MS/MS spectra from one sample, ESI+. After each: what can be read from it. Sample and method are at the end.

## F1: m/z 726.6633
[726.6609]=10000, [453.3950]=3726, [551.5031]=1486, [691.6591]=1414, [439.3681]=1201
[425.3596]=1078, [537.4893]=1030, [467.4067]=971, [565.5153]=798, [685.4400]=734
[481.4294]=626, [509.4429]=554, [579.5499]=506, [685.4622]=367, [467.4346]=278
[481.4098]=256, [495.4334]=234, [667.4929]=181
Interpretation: Fragments: 579.5499 C41H71O+, 551.5031 C35H67O4+, 537.4893 C34H65O4+, 453.3950 C28H53O4+. Precursor ion composition C44H88NO6+; no structure assigned. It comes off at 9.7 min.

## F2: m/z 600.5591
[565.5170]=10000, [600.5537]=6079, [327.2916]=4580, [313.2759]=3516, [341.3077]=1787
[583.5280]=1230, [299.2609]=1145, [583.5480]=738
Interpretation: Ion formula C36H74NO5+; adduct and structure open. Likely class: Glycerolipids. It comes off at 8.1 min.

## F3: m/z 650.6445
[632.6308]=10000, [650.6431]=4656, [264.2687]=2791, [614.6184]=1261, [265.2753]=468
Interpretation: Ion formula C42H84NO3+; adduct and structure open. Likely class: Sphingolipids. It comes off at 8.4 min.

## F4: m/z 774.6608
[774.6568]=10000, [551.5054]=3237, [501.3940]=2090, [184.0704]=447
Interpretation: Ion C48H88NO6+, likely [M+NH4]+ of C48H84O6; structure open. Likely class: Glycerolipids. It comes off at 9.6 min.
Ranked candidates for C48H84O6 [M+NH4]+: 0.30 CCCCCCCCCCCCCCCC(=O)OCC(COC(=O)CCCCCCCCCCCCCCC)OC(=O)C(C)c1ccc(CC(C)C)cc1; 0.05 CCCCCCCCCCCCCCCC(=O)OCC(COC(=O)C(C)c1ccc(CC(C)C)cc1)OC(=O)CCCCCCCCCCCCCCC (in silico); 0.65 other

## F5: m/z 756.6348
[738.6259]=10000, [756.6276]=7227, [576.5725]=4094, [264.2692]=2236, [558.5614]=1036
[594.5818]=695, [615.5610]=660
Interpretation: Main product ions: 738.6259 C44H84NO7+, 576.5725 C38H74NO2+, 264.2692 C18H34N+. Level 3: related to HexCer 35:1;O2, with +C3H6 (+42.0470 Da). 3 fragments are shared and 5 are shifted. Likely C44H85NO8, observed as [M+H]+. The link is tentative. It comes off at 7.4 min.

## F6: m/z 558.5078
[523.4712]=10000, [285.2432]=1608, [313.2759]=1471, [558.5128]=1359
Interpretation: Fragments: 523.4712 C33H63O4+, 285.2432 C17H33O3+. Tentative composition C33H68NO5+. It comes off at 7.4 min.

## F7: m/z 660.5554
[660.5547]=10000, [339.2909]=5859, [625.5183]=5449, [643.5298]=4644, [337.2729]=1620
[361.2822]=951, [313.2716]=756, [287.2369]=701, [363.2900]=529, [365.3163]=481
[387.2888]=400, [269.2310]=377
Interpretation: [M+NH4]+ of DG 38:5, C41H70O5 (rule-based lipid annotation). Only the total of carbons and double bonds is known. It comes off at 7.6 min.

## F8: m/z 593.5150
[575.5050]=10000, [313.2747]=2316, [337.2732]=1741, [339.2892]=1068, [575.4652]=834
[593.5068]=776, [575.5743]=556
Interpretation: Assigned ions: 575.5050 C37H67O4+, 337.2732 C21H37O3+, 313.2747 C19H37O3+. Ion C37H69O5+, likely [M+H]+ of C37H68O5; structure open. Likely class: Glycerolipids. It comes off at 7.7 min.

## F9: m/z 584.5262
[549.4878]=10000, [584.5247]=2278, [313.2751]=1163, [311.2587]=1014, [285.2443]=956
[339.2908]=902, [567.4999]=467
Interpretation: Ion C35H70NO5+, likely [M+NH4]+ of C35H66O5; structure open. Likely class: Glycerolipids. It comes off at 7.5 min.

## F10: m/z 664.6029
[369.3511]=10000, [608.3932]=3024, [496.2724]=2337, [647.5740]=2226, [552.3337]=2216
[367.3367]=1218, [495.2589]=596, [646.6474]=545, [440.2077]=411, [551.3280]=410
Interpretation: Level 3: CE 18:3 | C45H74O2 | [M+NH4]+. It comes off at 9.2 min.

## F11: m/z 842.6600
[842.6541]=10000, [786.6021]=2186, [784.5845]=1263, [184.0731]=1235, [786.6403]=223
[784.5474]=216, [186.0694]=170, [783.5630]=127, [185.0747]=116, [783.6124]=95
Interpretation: Fragments: 786.6403 C45H89NO7P+, 786.6021 C44H85NO8P+, 784.5845 C44H83NO8P+, 184.0731 C5H15NO4P+. PC 40:2, C48H92NO8P, [M+H]+; phosphatidylcholine by its class-specific fragments. It comes off at 7.8 min.

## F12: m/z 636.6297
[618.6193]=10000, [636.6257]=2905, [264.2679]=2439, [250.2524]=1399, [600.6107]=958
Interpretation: Ion C41H82NO3+, likely [M+H]+ of C41H81NO3; structure open. Likely class: Sphingolipids. It comes off at 8.8 min.

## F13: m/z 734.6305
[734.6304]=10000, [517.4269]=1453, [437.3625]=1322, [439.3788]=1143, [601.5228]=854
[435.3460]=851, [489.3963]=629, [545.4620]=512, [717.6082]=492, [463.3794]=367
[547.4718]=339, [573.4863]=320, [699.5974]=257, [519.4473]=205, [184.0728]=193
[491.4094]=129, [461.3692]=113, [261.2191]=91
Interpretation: Ion formula C45H84NO6+; adduct and structure open. Likely class: Glycerolipids. It comes off at 9.0 min.

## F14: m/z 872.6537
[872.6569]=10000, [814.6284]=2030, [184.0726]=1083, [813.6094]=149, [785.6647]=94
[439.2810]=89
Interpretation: ether phosphatidylcholine; PC O-44:8; C52H90NO7P; [M+H]+. It comes off at 7.3 min.

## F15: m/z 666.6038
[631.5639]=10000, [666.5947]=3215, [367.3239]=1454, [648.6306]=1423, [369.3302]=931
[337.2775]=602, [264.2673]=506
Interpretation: Fragment formulas: 631.5639 C41H75O4+, 264.2673 C18H34N+. Ion C41H80NO5+, likely [M+NH4]+ of C41H76O5; structure open. Likely class: Glycerolipids. It comes off at 8.6 min.

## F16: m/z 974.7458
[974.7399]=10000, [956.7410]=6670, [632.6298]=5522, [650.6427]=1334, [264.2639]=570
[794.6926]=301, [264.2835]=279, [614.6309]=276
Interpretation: C54H104NO13+ fits the precursor and fragments; [M+H]+ of C54H103NO13. Structure not assigned. It comes off at 8.2 min.

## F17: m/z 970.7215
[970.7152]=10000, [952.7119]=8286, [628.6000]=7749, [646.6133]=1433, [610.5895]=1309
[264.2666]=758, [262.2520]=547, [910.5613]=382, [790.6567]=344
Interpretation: Fragment formulas: 952.7119 C54H98NO12+, 646.6133 C42H80NO3+. Ion C54H100NO13+, likely [M+H]+ of C54H99NO13; structure open. Likely class: Sphingolipids. It comes off at 7.3 min.

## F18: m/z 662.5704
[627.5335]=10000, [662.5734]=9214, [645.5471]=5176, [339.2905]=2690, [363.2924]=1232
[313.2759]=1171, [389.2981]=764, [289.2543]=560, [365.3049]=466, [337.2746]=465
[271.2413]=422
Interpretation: Fragments are those of a diacylglycerol. Mass fits DG 38:4, C41H72O5, as [M+NH4]+. It comes off at 8.0 min.

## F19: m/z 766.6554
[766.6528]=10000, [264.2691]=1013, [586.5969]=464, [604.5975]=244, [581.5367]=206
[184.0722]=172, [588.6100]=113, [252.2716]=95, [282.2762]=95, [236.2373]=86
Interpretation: Ion C46H88NO7+, likely [M+H-H2O]+ of C46H89NO8; structure open. It comes off at 8.0 min.

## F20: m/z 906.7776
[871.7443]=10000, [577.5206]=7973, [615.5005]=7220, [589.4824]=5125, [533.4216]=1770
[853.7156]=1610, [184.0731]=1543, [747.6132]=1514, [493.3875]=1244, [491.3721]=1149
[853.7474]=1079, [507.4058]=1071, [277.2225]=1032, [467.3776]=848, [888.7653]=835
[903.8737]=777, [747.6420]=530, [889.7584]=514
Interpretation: Tentative composition C55H104NO8+. It comes off at 8.9 min.

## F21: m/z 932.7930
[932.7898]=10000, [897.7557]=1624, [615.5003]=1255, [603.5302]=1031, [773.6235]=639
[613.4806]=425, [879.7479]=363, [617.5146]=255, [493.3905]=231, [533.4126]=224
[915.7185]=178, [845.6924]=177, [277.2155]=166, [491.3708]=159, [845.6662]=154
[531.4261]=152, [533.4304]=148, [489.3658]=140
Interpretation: Peaks explained: 897.7557 C57H101O7+, 615.5003 C39H67O5+. Tentative composition C57H106NO8+. It comes off at 8.9 min.

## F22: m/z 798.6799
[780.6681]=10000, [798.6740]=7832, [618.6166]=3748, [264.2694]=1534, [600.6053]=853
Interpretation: Assigned ions: 780.6681 C47H90NO7+, 618.6166 C41H80NO2+, 600.6053 C41H78NO+, 264.2694 C18H34N+. C47H92NO8+ fits the precursor and fragments; [M+H]+ of C47H91NO8. Structure not assigned. It comes off at 8.2 min.

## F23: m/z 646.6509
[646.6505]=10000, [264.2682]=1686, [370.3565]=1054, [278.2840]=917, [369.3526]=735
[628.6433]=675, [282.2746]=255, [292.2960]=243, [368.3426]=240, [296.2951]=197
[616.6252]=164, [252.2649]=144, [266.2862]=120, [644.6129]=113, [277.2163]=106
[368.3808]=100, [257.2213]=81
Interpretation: Ion formula C43H84NO2+; adduct and structure open. Another ion of the same compound would help confirm this. It comes off at 9.1 min.

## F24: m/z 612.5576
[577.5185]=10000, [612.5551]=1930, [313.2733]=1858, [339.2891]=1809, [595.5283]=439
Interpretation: Assigned ions: 577.5185 C37H69O4+, 339.2891 C21H39O3+, 313.2733 C19H37O3+. Ion C37H74NO5+, likely [M+NH4]+ of C37H70O5; structure open. Likely class: Glycerolipids. It comes off at 8.0 min.

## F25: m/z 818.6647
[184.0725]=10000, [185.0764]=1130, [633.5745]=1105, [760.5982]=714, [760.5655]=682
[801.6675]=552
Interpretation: Fragments are those of a phosphatidylcholine. Mass fits PC 38:0, C46H92NO8P, as [M+H]+. It comes off at 8.7 min.

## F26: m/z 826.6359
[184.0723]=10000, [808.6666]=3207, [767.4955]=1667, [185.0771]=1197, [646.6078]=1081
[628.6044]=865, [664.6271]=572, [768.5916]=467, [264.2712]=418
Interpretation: Precursor ion composition C47H89NO8P+; no structure assigned. It comes off at 7.7 min.

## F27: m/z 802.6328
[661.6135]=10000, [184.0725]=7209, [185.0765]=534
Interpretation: Ion formula C45H89NO8P+; adduct and structure open. Likely class: Glycerophospholipids. It comes off at 8.5 min.

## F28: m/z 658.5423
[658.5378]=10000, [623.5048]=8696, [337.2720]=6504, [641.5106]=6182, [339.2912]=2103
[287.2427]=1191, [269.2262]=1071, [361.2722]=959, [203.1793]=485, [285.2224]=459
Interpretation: Lipid: DG 18:2_20:4 (C41H68O5, [M+NH4]+). It comes off at 7.3 min.

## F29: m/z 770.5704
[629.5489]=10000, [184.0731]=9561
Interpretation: Ion formula C43H81NO8P+; adduct and structure open. Likely class: Glycerophospholipids. It comes off at 7.3 min.

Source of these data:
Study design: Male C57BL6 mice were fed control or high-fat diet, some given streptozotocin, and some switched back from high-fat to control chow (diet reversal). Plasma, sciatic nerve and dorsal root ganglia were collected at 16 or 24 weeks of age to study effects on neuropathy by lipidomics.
Run type: pooled QC
Study: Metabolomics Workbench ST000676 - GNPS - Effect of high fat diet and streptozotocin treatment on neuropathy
